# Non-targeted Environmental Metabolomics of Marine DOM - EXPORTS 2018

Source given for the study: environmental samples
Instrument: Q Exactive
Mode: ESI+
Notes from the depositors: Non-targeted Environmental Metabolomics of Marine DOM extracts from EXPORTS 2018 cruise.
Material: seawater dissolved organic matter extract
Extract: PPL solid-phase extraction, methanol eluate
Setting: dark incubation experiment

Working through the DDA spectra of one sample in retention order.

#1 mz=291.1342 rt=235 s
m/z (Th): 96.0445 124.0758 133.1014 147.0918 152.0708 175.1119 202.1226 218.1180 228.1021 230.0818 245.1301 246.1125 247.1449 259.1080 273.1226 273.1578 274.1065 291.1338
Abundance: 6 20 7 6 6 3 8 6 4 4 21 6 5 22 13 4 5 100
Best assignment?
Composition C15H19N2O4+; not identified further.
Peaks:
  m/z 291.1338 C15H19N2O4+ (precursor)
  m/z 273.1226 C15H17N2O3+
  m/z 259.1080 C14H15N2O3+
  m/z 247.1449 C14H19N2O2+
  m/z 246.1125 C14H16NO3+
  m/z 230.0818 C13H12NO3+
  m/z 228.1021 C14H14NO2+
  m/z 218.1180 C13H16NO2+
  m/z 202.1226 C13H16NO+
  m/z 175.1119 C12H15O+
  m/z 152.0708 C8H10NO2+
  m/z 147.0918 C9H11N2+
  m/z 133.1014 C10H13+
  m/z 124.0758 C7H10NO+
  m/z 96.0445 C5H6NO+

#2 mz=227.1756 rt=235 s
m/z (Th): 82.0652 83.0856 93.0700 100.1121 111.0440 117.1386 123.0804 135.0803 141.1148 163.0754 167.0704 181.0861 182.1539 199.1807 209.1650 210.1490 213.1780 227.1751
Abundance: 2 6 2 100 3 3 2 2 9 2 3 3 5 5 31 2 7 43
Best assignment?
Composition C12H23N2O2+; not identified further.
Peaks:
  m/z 227.1751 C12H23N2O2+ (precursor)
  m/z 209.1650 C12H21N2O+
  m/z 199.1807 C11H23N2O+
  m/z 182.1539 C11H20NO+
  m/z 100.1121 C6H14N+
  m/z 83.0856 C6H11+

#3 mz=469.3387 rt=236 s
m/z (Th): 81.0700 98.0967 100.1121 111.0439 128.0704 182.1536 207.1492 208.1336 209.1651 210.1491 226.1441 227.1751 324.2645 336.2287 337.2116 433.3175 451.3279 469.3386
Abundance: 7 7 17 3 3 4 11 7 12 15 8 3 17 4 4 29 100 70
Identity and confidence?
C24H45N4O5+; most likely C24H44N4O5 as [M+H]+. No structure assigned.
Peaks:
  m/z 469.3386 C24H45N4O5+ (precursor)
  m/z 451.3279 C24H43N4O4+
  m/z 433.3175 C24H41N4O3+
  m/z 336.2287 C18H30N3O3+
  m/z 324.2645 C18H34N3O2+
  m/z 226.1441 C12H20NO3+
  m/z 210.1491 C12H20NO2+
  m/z 209.1651 C12H21N2O+
  m/z 208.1336 C12H18NO2+
  m/z 207.1492 C12H19N2O+
  m/z 100.1121 C6H14N+
  m/z 98.0967 C6H12N+
  m/z 81.0700 C6H9+

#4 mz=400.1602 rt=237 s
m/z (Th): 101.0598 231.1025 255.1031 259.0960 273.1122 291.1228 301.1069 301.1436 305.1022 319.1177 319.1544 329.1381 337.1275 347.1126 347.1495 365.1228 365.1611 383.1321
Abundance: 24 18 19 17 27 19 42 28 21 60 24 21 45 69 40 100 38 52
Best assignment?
C18H26NO9+; most likely C18H22O9 as [M+NH4]+. No structure assigned.
Peaks:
  m/z 365.1228 C18H21O8+
  m/z 347.1126 C18H19O7+
  m/z 337.1275 C17H21O7+
  m/z 319.1177 C17H19O6+
  m/z 305.1022 C16H17O6+
  m/z 301.1069 C17H17O5+
  m/z 291.1228 C16H19O5+
  m/z 273.1122 C16H17O4+
  m/z 259.0960 C15H15O4+
  m/z 231.1025 C14H15O3+
  m/z 101.0598 C5H9O2+

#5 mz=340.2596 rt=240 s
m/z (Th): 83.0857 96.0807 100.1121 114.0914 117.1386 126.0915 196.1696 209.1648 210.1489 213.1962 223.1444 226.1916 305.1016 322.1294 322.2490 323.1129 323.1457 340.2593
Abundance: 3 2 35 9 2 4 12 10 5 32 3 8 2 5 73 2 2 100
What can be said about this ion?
C18H34N3O3+; most likely C18H33N3O3 as [M+H]+. No structure assigned. Class: Lactams.
Possible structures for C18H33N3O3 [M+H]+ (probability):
  O=C1CCCCCNC(=O)CCCCC(=O)NCCCCCCN1 (in silico) 0.17
  O=C1CCCCCNC(=O)CCCCCNC(=O)CCCCCN1 0.12
  none of these 0.71
Peaks:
  m/z 340.2593 C18H34N3O3+ (precursor)
  m/z 322.2490 C18H32N3O2+
  m/z 226.1916 C12H24N3O+
  m/z 223.1444 C12H19N2O2+
  m/z 213.1962 C12H25N2O+
  m/z 210.1489 C12H20NO2+
  m/z 209.1648 C12H21N2O+
  m/z 196.1696 C12H22NO+
  m/z 126.0915 C7H12NO+
  m/z 114.0914 C6H12NO+
  m/z 100.1121 C6H14N+

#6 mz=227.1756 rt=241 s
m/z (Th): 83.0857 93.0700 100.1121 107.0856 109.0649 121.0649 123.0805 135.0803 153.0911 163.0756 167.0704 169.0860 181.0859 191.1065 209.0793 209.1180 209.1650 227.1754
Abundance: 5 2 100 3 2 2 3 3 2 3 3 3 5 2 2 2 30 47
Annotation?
Composition C12H23N2O2+; not identified further. May be an in-source fragment.
Peaks:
  m/z 227.1754 C12H23N2O2+ (precursor)
  m/z 209.1650 C12H21N2O+
  m/z 100.1121 C6H14N+
  m/z 83.0857 C6H11+

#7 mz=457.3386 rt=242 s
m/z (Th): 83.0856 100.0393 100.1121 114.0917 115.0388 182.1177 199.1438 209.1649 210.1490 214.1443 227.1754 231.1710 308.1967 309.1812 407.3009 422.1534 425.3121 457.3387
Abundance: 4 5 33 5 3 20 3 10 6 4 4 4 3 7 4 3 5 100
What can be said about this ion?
C23H45N4O5+; most likely C23H44N4O5 as [M+H]+. No structure assigned. Class: Carboxylic acids and derivatives.
Possible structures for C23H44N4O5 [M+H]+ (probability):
  COC(=O)CCC(=O)NCCCCCCNC(=O)CCCCC(=O)NCCCCCCN (in silico) 0.16
  none of these 0.84
Peaks:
  m/z 457.3387 C23H45N4O5+ (precursor)
  m/z 425.3121 C22H41N4O4+
  m/z 407.3009 C22H39N4O3+
  m/z 231.1710 C11H23N2O3+
  m/z 227.1754 C12H23N2O2+
  m/z 214.1443 C11H20NO3+
  m/z 210.1490 C12H20NO2+
  m/z 209.1649 C12H21N2O+
  m/z 199.1438 C10H19N2O2+
  m/z 182.1177 C10H16NO2+
  m/z 115.0388 C5H7O3+
  m/z 114.0917 C6H12NO+
  m/z 100.1121 C6H14N+
  m/z 100.0393 C4H6NO2+
  m/z 83.0856 C6H11+

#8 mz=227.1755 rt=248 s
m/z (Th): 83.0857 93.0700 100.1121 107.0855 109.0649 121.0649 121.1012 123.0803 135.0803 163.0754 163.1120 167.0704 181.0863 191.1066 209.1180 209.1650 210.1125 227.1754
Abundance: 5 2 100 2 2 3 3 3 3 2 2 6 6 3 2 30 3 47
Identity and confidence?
Composition C12H23N2O2+; not identified further.
Peaks:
  m/z 227.1754 C12H23N2O2+ (precursor)
  m/z 209.1650 C12H21N2O+
  m/z 100.1121 C6H14N+
  m/z 83.0857 C6H11+

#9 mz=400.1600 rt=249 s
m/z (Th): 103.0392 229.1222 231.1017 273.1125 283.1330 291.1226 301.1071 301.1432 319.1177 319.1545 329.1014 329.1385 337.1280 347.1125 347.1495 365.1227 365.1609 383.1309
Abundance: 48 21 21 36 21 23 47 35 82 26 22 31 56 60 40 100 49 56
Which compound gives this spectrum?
C18H26NO9+; most likely C18H22O9 as [M+NH4]+. No structure assigned.
Peaks:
  m/z 365.1227 C18H21O8+
  m/z 347.1125 C18H19O7+
  m/z 337.1280 C17H21O7+
  m/z 329.1014 C18H17O6+
  m/z 319.1177 C17H19O6+
  m/z 301.1071 C17H17O5+
  m/z 291.1226 C16H19O5+
  m/z 273.1125 C16H17O4+
  m/z 231.1017 C14H15O3+
  m/z 229.1222 C15H17O2+
  m/z 103.0392 C4H7O3+

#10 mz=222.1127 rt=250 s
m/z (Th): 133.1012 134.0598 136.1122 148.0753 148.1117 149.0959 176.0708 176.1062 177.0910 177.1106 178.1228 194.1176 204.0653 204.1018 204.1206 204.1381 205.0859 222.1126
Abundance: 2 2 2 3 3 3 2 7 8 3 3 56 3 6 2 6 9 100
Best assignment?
Composition C12H16NO3+; not identified further.
Peaks:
  m/z 222.1126 C12H16NO3+ (precursor)
  m/z 205.0859 C12H13O3+
  m/z 204.1018 C12H14NO2+
  m/z 194.1176 C11H16NO2+
  m/z 178.1228 C11H16NO+
  m/z 177.0910 C11H13O2+
  m/z 176.1062 C11H14NO+
  m/z 149.0959 C10H13O+
  m/z 148.1117 C10H14N+
  m/z 148.0753 C9H10NO+

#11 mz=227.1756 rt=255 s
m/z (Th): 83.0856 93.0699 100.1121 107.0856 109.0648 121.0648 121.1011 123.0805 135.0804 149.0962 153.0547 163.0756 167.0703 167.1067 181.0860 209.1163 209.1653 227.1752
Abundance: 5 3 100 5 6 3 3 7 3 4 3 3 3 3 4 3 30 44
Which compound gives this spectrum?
Composition C12H23N2O2+; not identified further.
Peaks:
  m/z 227.1752 C12H23N2O2+ (precursor)
  m/z 209.1653 C12H21N2O+
  m/z 109.0648 C7H9O+
  m/z 107.0856 C8H11+
  m/z 100.1121 C6H14N+
  m/z 83.0856 C6H11+

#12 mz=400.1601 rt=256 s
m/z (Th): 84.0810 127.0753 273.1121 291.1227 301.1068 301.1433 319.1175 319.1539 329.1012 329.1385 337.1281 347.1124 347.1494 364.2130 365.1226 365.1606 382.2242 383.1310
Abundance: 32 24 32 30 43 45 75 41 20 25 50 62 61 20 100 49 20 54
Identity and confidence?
Composition C18H26NO9+; not identified further.
Peaks:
  m/z 365.1226 C18H21O8+
  m/z 347.1124 C18H19O7+
  m/z 337.1281 C17H21O7+
  m/z 329.1012 C18H17O6+
  m/z 319.1175 C17H19O6+
  m/z 301.1068 C17H17O5+
  m/z 291.1227 C16H19O5+
  m/z 273.1121 C16H17O4+
  m/z 127.0753 C7H11O2+

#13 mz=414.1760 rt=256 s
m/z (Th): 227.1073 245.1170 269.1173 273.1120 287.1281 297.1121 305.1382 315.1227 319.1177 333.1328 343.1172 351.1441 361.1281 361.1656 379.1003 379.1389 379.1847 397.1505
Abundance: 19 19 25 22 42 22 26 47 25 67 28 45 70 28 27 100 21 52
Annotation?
C19H28NO9+; most likely C19H24O9 as [M+NH4]+. No structure assigned.
Peaks:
  m/z 397.1505 C19H25O9+
  m/z 379.1389 C19H23O8+
  m/z 361.1281 C19H21O7+
  m/z 351.1441 C18H23O7+
  m/z 343.1172 C19H19O6+
  m/z 333.1328 C18H21O6+
  m/z 319.1177 C17H19O6+
  m/z 315.1227 C18H19O5+
  m/z 305.1382 C17H21O5+
  m/z 297.1121 C18H17O4+
  m/z 287.1281 C17H19O4+
  m/z 273.1120 C16H17O4+
  m/z 269.1173 C17H17O3+
  m/z 245.1170 C15H17O3+
  m/z 227.1073 C15H15O2+

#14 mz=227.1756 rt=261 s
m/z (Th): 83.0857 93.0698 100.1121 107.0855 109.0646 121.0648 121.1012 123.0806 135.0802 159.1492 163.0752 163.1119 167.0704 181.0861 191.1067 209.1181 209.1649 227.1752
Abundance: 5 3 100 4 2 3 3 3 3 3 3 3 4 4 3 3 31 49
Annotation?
Composition C12H23N2O2+; not identified further.
Peaks:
  m/z 227.1752 C12H23N2O2+ (precursor)
  m/z 209.1649 C12H21N2O+
  m/z 100.1121 C6H14N+
  m/z 83.0857 C6H11+

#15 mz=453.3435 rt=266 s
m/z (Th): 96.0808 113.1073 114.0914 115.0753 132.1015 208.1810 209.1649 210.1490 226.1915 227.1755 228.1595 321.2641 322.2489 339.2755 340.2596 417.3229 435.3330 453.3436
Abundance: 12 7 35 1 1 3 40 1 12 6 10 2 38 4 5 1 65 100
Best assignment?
Composition C24H45N4O4+; not identified further. Class: Lactams.
Peaks:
  m/z 453.3436 C24H45N4O4+ (precursor)
  m/z 435.3330 C24H43N4O3+
  m/z 340.2596 C18H34N3O3+
  m/z 339.2755 C18H35N4O2+
  m/z 322.2489 C18H32N3O2+
  m/z 228.1595 C12H22NO3+
  m/z 227.1755 C12H23N2O2+
  m/z 226.1915 C12H24N3O+
  m/z 209.1649 C12H21N2O+
  m/z 114.0914 C6H12NO+
  m/z 113.1073 C6H13N2+
  m/z 96.0808 C6H10N+

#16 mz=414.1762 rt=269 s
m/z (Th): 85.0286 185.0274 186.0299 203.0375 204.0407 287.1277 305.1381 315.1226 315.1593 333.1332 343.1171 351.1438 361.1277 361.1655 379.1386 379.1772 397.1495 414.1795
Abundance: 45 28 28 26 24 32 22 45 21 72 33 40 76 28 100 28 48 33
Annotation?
Composition C19H28NO9+; not identified further.
Peaks:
  m/z 414.1795 C19H28NO9+ (precursor)
  m/z 397.1495 C19H25O9+
  m/z 379.1386 C19H23O8+
  m/z 361.1277 C19H21O7+
  m/z 351.1438 C18H23O7+
  m/z 343.1171 C19H19O6+
  m/z 333.1332 C18H21O6+
  m/z 315.1226 C18H19O5+
  m/z 305.1381 C17H21O5+
  m/z 287.1277 C17H19O4+
  m/z 85.0286 C4H5O2+

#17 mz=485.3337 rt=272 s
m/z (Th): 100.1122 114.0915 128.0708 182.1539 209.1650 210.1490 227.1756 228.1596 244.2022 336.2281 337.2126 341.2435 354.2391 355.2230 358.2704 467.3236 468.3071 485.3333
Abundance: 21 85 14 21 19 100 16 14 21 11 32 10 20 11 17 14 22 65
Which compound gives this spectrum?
C24H45N4O6+; most likely C24H44N4O6 as [M+H]+. No structure assigned. Class: Fatty Acyls.
Peaks:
  m/z 485.3333 C24H45N4O6+ (precursor)
  m/z 468.3071 C24H42N3O6+
  m/z 467.3236 C24H43N4O5+
  m/z 358.2704 C18H36N3O4+
  m/z 355.2230 C18H31N2O5+
  m/z 354.2391 C18H32N3O4+
  m/z 341.2435 C18H33N2O4+
  m/z 337.2126 C18H29N2O4+
  m/z 336.2281 C18H30N3O3+
  m/z 244.2022 C12H26N3O2+
  m/z 228.1596 C12H22NO3+
  m/z 227.1756 C12H23N2O2+
  m/z 210.1490 C12H20NO2+
  m/z 209.1650 C12H21N2O+
  m/z 182.1539 C11H20NO+
  m/z 128.0708 C6H10NO2+
  m/z 114.0915 C6H12NO+
  m/z 100.1122 C6H14N+

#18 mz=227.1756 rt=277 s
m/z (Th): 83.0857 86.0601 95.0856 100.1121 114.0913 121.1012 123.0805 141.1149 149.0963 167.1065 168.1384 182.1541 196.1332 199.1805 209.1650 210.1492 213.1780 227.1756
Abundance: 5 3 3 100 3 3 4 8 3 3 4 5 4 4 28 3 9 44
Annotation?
Composition C12H23N2O2+; not identified further.
Peaks:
  m/z 227.1756 C12H23N2O2+ (precursor)
  m/z 209.1650 C12H21N2O+
  m/z 199.1805 C11H23N2O+
  m/z 182.1541 C11H20NO+
  m/z 168.1384 C10H18NO+
  m/z 100.1121 C6H14N+
  m/z 83.0857 C6H11+

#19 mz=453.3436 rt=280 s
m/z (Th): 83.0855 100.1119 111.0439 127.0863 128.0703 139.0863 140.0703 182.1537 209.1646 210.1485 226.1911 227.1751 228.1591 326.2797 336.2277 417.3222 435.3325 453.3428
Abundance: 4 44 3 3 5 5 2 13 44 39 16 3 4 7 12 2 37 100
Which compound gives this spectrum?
Composition C24H45N4O4+; not identified further. Class: Lactams.
Peaks:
  m/z 453.3428 C24H45N4O4+ (precursor)
  m/z 435.3325 C24H43N4O3+
  m/z 417.3222 C24H41N4O2+
  m/z 336.2277 C18H30N3O3+
  m/z 326.2797 C18H36N3O2+
  m/z 228.1591 C12H22NO3+
  m/z 227.1751 C12H23N2O2+
  m/z 226.1911 C12H24N3O+
  m/z 210.1485 C12H20NO2+
  m/z 209.1646 C12H21N2O+
  m/z 182.1537 C11H20NO+
  m/z 140.0703 C7H10NO2+
  m/z 139.0863 C7H11N2O+
  m/z 128.0703 C6H10NO2+
  m/z 127.0863 C6H11N2O+
  m/z 111.0439 C6H7O2+
  m/z 100.1119 C6H14N+
  m/z 83.0855 C6H11+

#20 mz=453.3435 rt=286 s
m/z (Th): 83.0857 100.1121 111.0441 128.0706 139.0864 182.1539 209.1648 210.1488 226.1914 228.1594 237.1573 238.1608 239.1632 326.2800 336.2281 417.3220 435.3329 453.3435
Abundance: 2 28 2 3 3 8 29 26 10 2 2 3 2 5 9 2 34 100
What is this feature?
Composition C24H45N4O4+; not identified further.
Peaks:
  m/z 453.3435 C24H45N4O4+ (precursor)
  m/z 435.3329 C24H43N4O3+
  m/z 417.3220 C24H41N4O2+
  m/z 336.2281 C18H30N3O3+
  m/z 326.2800 C18H36N3O2+
  m/z 228.1594 C12H22NO3+
  m/z 226.1914 C12H24N3O+
  m/z 210.1488 C12H20NO2+
  m/z 209.1648 C12H21N2O+
  m/z 182.1539 C11H20NO+
  m/z 139.0864 C7H11N2O+
  m/z 128.0706 C6H10NO2+
  m/z 111.0441 C6H7O2+
  m/z 100.1121 C6H14N+
  m/z 83.0857 C6H11+

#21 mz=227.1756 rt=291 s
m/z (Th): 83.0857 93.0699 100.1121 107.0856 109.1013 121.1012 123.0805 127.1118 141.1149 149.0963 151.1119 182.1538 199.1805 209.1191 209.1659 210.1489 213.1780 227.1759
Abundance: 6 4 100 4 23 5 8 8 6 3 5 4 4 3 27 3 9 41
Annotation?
Composition C12H23N2O2+; not identified further.
Peaks:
  m/z 227.1759 C12H23N2O2+ (precursor)
  m/z 209.1659 C12H21N2O+
  m/z 182.1538 C11H20NO+
  m/z 151.1119 C10H15O+
  m/z 127.1118 C8H15O+
  m/z 121.1012 C9H13+
  m/z 109.1013 C8H13+
  m/z 107.0856 C8H11+
  m/z 100.1121 C6H14N+
  m/z 83.0857 C6H11+

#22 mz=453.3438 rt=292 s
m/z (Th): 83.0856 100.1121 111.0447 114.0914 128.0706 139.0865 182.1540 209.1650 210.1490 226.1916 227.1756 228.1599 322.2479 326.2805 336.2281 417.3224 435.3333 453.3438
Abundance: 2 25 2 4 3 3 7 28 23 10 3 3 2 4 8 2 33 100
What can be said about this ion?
Composition C24H45N4O4+; not identified further. Class: Lactams.
Peaks:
  m/z 453.3438 C24H45N4O4+ (precursor)
  m/z 435.3333 C24H43N4O3+
  m/z 417.3224 C24H41N4O2+
  m/z 336.2281 C18H30N3O3+
  m/z 326.2805 C18H36N3O2+
  m/z 322.2479 C18H32N3O2+
  m/z 228.1599 C12H22NO3+
  m/z 227.1756 C12H23N2O2+
  m/z 226.1916 C12H24N3O+
  m/z 210.1490 C12H20NO2+
  m/z 209.1650 C12H21N2O+
  m/z 182.1540 C11H20NO+
  m/z 139.0865 C7H11N2O+
  m/z 128.0706 C6H10NO2+
  m/z 114.0914 C6H12NO+
  m/z 111.0447 C6H7O2+
  m/z 100.1121 C6H14N+
  m/z 83.0856 C6H11+

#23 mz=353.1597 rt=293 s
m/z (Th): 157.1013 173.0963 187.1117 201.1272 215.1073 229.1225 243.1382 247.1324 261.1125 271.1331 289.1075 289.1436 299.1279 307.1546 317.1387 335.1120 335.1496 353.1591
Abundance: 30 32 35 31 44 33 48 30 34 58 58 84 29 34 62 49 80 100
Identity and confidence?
C18H25O7+; most likely C18H24O7 as [M+H]+. No structure assigned.
Peaks:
  m/z 353.1591 C18H25O7+ (precursor)
  m/z 335.1496 C18H23O6+
  m/z 317.1387 C18H21O5+
  m/z 307.1546 C17H23O5+
  m/z 299.1279 C18H19O4+
  m/z 289.1436 C17H21O4+
  m/z 289.1075 C16H17O5+
  m/z 271.1331 C17H19O3+
  m/z 261.1125 C15H17O4+
  m/z 247.1324 C15H19O3+
  m/z 243.1382 C16H19O2+
  m/z 229.1225 C15H17O2+
  m/z 215.1073 C14H15O2+
  m/z 201.1272 C14H17O+
  m/z 187.1117 C13H15O+
  m/z 173.0963 C12H13O+
  m/z 157.1013 C12H13+

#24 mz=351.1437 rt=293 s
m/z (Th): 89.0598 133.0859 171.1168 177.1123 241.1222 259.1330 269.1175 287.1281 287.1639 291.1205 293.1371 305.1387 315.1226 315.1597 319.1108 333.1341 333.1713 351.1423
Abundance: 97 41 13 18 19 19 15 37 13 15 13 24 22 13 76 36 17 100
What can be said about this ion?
C18H23O7+; most likely C18H22O7 as [M+H]+. No structure assigned.
Peaks:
  m/z 351.1423 C18H23O7+ (precursor)
  m/z 333.1341 C18H21O6+
  m/z 315.1226 C18H19O5+
  m/z 305.1387 C17H21O5+
  m/z 287.1281 C17H19O4+
  m/z 269.1175 C17H17O3+
  m/z 259.1330 C16H19O3+
  m/z 241.1222 C16H17O2+
  m/z 177.1123 C8H17O4+
  m/z 171.1168 C13H15+
  m/z 133.0859 C6H13O3+
  m/z 89.0598 C4H9O2+

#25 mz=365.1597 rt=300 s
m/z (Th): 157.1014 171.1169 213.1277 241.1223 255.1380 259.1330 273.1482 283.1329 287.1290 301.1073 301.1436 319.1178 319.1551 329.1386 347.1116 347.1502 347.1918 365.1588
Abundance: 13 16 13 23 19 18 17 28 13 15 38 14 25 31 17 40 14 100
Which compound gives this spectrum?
C19H25O7+; most likely C19H24O7 as [M+H]+. No structure assigned.
Peaks:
  m/z 365.1588 C19H25O7+ (precursor)
  m/z 347.1502 C19H23O6+
  m/z 329.1386 C19H21O5+
  m/z 319.1551 C18H23O5+
  m/z 319.1178 C17H19O6+
  m/z 301.1436 C18H21O4+
  m/z 301.1073 C17H17O5+
  m/z 283.1329 C18H19O3+
  m/z 273.1482 C17H21O3+
  m/z 259.1330 C16H19O3+
  m/z 255.1380 C17H19O2+
  m/z 241.1223 C16H17O2+
  m/z 213.1277 C15H17O+
  m/z 171.1169 C13H15+
  m/z 157.1014 C12H13+

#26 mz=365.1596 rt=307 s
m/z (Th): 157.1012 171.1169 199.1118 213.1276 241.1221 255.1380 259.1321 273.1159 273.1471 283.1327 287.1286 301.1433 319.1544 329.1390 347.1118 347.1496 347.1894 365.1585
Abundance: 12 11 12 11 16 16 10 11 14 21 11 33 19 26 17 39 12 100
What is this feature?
Composition C19H25O7+; not identified further.
Peaks:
  m/z 365.1585 C19H25O7+ (precursor)
  m/z 347.1496 C19H23O6+
  m/z 329.1390 C19H21O5+
  m/z 319.1544 C18H23O5+
  m/z 301.1433 C18H21O4+
  m/z 287.1286 C17H19O4+
  m/z 283.1327 C18H19O3+
  m/z 259.1321 C16H19O3+
  m/z 255.1380 C17H19O2+
  m/z 241.1221 C16H17O2+
  m/z 213.1276 C15H17O+
  m/z 199.1118 C14H15O+
  m/z 171.1169 C13H15+
  m/z 157.1012 C12H13+

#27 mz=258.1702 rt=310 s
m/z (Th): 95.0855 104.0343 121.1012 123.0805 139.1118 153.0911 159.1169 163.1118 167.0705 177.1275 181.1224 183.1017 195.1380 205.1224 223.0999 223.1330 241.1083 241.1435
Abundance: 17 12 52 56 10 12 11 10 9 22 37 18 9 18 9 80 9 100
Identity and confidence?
Composition C13H24NO4+; not identified further.
Peaks:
  m/z 241.1435 C13H21O4+
  m/z 223.1330 C13H19O3+
  m/z 205.1224 C13H17O2+
  m/z 195.1380 C12H19O2+
  m/z 183.1017 C10H15O3+
  m/z 181.1224 C11H17O2+
  m/z 177.1275 C12H17O+
  m/z 163.1118 C11H15O+
  m/z 159.1169 C12H15+
  m/z 153.0911 C9H13O2+
  m/z 139.1118 C9H15O+
  m/z 121.1012 C9H13+
  m/z 95.0855 C7H11+

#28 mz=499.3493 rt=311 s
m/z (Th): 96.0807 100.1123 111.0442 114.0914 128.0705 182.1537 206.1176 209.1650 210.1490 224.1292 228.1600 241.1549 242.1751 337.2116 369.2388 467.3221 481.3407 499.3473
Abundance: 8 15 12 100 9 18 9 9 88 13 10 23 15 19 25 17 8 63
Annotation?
C25H47N4O6+; most likely C25H46N4O6 as [M+H]+. No structure assigned. Class: Fatty Acyls.
Peaks:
  m/z 499.3473 C25H47N4O6+ (precursor)
  m/z 467.3221 C24H43N4O5+
  m/z 369.2388 C19H33N2O5+
  m/z 337.2116 C18H29N2O4+
  m/z 242.1751 C13H24NO3+
  m/z 241.1549 C12H21N2O3+
  m/z 228.1600 C12H22NO3+
  m/z 224.1292 C12H18NO3+
  m/z 210.1490 C12H20NO2+
  m/z 209.1650 C12H21N2O+
  m/z 206.1176 C12H16NO2+
  m/z 182.1537 C11H20NO+
  m/z 128.0705 C6H10NO2+
  m/z 114.0914 C6H12NO+
  m/z 111.0442 C6H7O2+
  m/z 100.1123 C6H14N+
  m/z 96.0807 C6H10N+

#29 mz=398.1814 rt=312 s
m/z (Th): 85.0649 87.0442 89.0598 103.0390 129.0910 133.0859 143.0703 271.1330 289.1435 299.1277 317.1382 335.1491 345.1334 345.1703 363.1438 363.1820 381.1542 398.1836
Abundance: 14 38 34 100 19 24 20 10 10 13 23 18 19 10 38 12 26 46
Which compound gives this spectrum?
Composition C19H28NO8+; not identified further.
Peaks:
  m/z 398.1836 C19H28NO8+ (precursor)
  m/z 381.1542 C19H25O8+
  m/z 363.1438 C19H23O7+
  m/z 345.1334 C19H21O6+
  m/z 335.1491 C18H23O6+
  m/z 317.1382 C18H21O5+
  m/z 299.1277 C18H19O4+
  m/z 289.1435 C17H21O4+
  m/z 271.1330 C17H19O3+
  m/z 143.0703 C7H11O3+
  m/z 133.0859 C6H13O3+
  m/z 129.0910 C7H13O2+
  m/z 103.0390 C4H7O3+
  m/z 89.0598 C4H9O2+
  m/z 87.0442 C4H7O2+
  m/z 85.0649 C5H9O+
